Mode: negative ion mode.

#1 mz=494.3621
494.362 999 C25H53NO6P- (precursor)
78.959 224 O3P-
140.012 206 C2H7NO4P-
433.310 142 C23H46O5P- (C2H7NO lost)
96.960 31
54.930 23
434.312 12
54.933 11
450.442 10
300.972 9
196.038 7
451.320 6
C25H53NO6P-; most likely C25H54NO6P as [M-H]-. No structure assigned. Confidence 0.97. Retention time: 448 s. Energy setting: 28.

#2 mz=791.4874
279.233 999 C18H31O2-
791.488 523 C44H72O10P- (precursor)
301.218 311 C20H29O2-
277.218 126 C18H29O2-
257.228 89 C19H29-
280.237 86
303.234 83 C20H31O2-
152.996 52 C3H6O5P-
212.903 33
302.221 30
59.014 28
255.234 25
300.965 22
Head-group and chain ions give phosphatidylglycerol (or its isomer BMP): PG 18:2_20:5, C44H73O10P, [M-H]-. Retention time: 445 s. Energy setting: 28.

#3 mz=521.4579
521.458 999 C33H61O4- (precursor)
479.448 84 C31H59O3- (C2H2O lost)
461.437 51 C31H57O2- (C2H4O2 lost)
503.448 43 C33H59O3- (H2O lost)
477.470 39 C32H61O2- (CO2 lost)
449.443 37
465.432 33 C30H57O3- (C3H4O lost)
73.029 31 C3H5O2-
459.459 27 C32H59O- (CH2O3 lost)
57.940 25
493.465 25 C32H61O3- (CO lost)
405.412 17 C28H53O-
300.970 17
480.454 13
57.944 11
59.014 10 C2H3O2-
325.311 9 C21H41O2-
475.452 9 C32H59O2- (CH2O2 lost)
57.035 8 C3H5O-
491.447 7 C32H59O3- (CH2O lost)
478.468 7
450.442 7
78.959 6
462.372 6
Tentative composition C33H61O4-. Confidence 0.88. Retention time: 444 s. Energy setting: 28.

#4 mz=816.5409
293.213 999 C18H29O3-
255.233 504 C16H31O2-
756.520 502 C41H75NO9P- (C2H4O2 lost)
770.536 117 C42H77NO9P- (CH2O2 lost)
757.526 85
816.535 73 C43H79NO11P- (precursor)
294.216 72
307.229 68 C19H31O3-
113.098 51 C7H13O-
168.044 46 C4H11NO4P-
224.070 42 C7H15NO5P-
78.959 39
256.236 33
480.308 32
277.219 28
279.233 25
212.805 22
The ion is C43H79NO11P-. Likely class: Glycerophospholipids. Confidence 0.99. Retention time: 446 s. Energy setting: 28.

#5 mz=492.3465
492.347 999 C25H51NO6P- (precursor)
196.038 352 C5H11NO5P-
78.959 338 O3P-
295.302 199 C20H39O-
140.012 183 C2H7NO4P-
431.294 43 C23H44O5P- (C2H7NO lost)
152.996 21 C3H6O5P-
295.266 16 C19H35O2-
196.017 13
96.960 9
122.002 8
300.974 8
The ion is C25H51NO6P-. Confidence 1.00. Retention time: 444 s. Energy setting: 28.

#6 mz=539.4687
521.459 999 C33H61O4- (H2O lost)
505.464 724
539.470 530 C33H63O5- (precursor)
479.447 166 C31H59O3- (C2H4O2 lost)
465.433 153 C30H57O3- (C3H6O2 lost)
522.463 118
300.963 97
449.436 88 C30H57O2- (C3H6O3 lost)
59.014 86 C2H3O2-
461.436 81 C31H57O2- (C2H6O3 lost)
503.447 79 C33H59O3- (2 H2O lost)
493.463 72 C32H61O3- (CH2O2 lost)
506.465 59
423.385 55 C27H51O3-
73.029 39
451.413 38
283.263 37
57.035 24
504.439 24
463.453 24
405.409 23
480.450 23
170.955 21
The ion is C33H63O5-. Confidence 0.98. Retention time: 446 s. Energy setting: 28.

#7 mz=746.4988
293.213 999 C18H29O3-
255.233 737 C16H31O2-
223.134 200 C13H19O3-
728.489 200 C39H71NO9P- (H2O lost)
746.499 194 C39H73NO10P- (precursor)
113.098 112 C7H13O-
195.140 92 C12H19O2-
452.279 87 C21H43NO7P-
140.012 86 C2H7NO4P-
196.039 71 C5H11NO5P-
78.959 59 O3P-
294.215 50
256.237 50
61.988 47
300.947 44
139.008 37
293.175 34
167.108 33
205.123 30
729.496 25
300.987 24
96.970 21
249.223 21
152.996 21
122.002 20
Lipid PE 34:2;O2 (C39H74NO10P, [M-H]-); chains and positions are not fixed. Confidence 0.97. Retention time: 446 s. Energy setting: 28.

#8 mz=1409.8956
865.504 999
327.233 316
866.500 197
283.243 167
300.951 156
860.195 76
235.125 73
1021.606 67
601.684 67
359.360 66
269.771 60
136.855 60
Not annotated. Retention time: 445 s. Energy setting: 28.

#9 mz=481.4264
481.427 999 C30H57O4- (precursor)
463.417 203 C30H55O3- (H2O lost)
419.427 176 C29H55O- (CH2O3 lost)
284.267 24
435.423 24
213.272 23
464.417 20
420.433 19
423.387 18 C27H51O3- (C3H6O lost)
300.958 16
213.247 13
59.014 10 C2H3O2-
201.033 8
283.266 7
96.924 7
94.132 7
91.965 7
57.035 7
The ion is C30H57O4-. Confidence 1.00. Retention time: 444 s. Energy setting: 28.

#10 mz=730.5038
295.229 999 C18H31O3-
255.233 591 C16H31O2-
730.504 545 C39H73NO9P- (precursor)
195.139 201 C12H19O2-
277.218 188 C18H29O2-
140.012 75 C2H7NO4P-
296.232 71
61.988 51
196.038 45 C5H11NO5P-
256.238 38
78.959 35
452.279 22
300.947 22
Lipid PE 34:2;O (C39H74NO9P, [M-H]-); chains and positions are not fixed. Confidence 0.99. Retention time: 449 s. Energy setting: 28.

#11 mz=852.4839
152.996 999 C3H6O5P-
852.484 648 C48H71NO10P- (precursor)
78.959 531 O3P-
765.451 456 C45H66O8P- (C3H5NO2 lost)
327.234 302 C22H31O2-
301.219 249 C20H29O2-
283.238 155
463.226 145 C25H36O6P-
766.456 85
96.970 82 H2O4P-
792.524 70
481.237 59 C25H38O7P-
257.228 52 C19H29-
284.270 48
437.211 47
281.249 42 C18H33O2-
229.196 37
300.970 35
283.270 32
328.236 31
806.527 24
802.559 24
171.006 22
Head-group and chain ions give phosphatidylserine: PS 20:5_22:6, C48H72NO10P, [M-H]-. Retention time: 447 s. Energy setting: 28.

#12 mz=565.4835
59.014 999 C2H3O2-
547.476 169 C35H63O4- (H2O lost)
87.009 144 C3H3O3-
519.478 125 C34H63O3- (CH2O2 lost)
213.166 123 C16H21-
479.448 123 C31H59O3- (C4H6O2 lost)
505.467 108
57.035 88 C3H5O-
503.485 87 C34H63O2- (CH2O3 lost)
507.447 81
529.462 71 C35H61O3- (2 H2O lost)
300.954 56
521.494 39
160.983 38
548.481 31
255.233 30
173.092 26
57.032 25
291.750 25
The ion is C35H65O5-. Likely class: Fatty Acyls. Confidence 0.99. Retention time: 445 s. Energy setting: 28.

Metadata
Source: Mus musculus
Instrument: Thermo Q Exactive HF hybrid Orbitrap
Sample: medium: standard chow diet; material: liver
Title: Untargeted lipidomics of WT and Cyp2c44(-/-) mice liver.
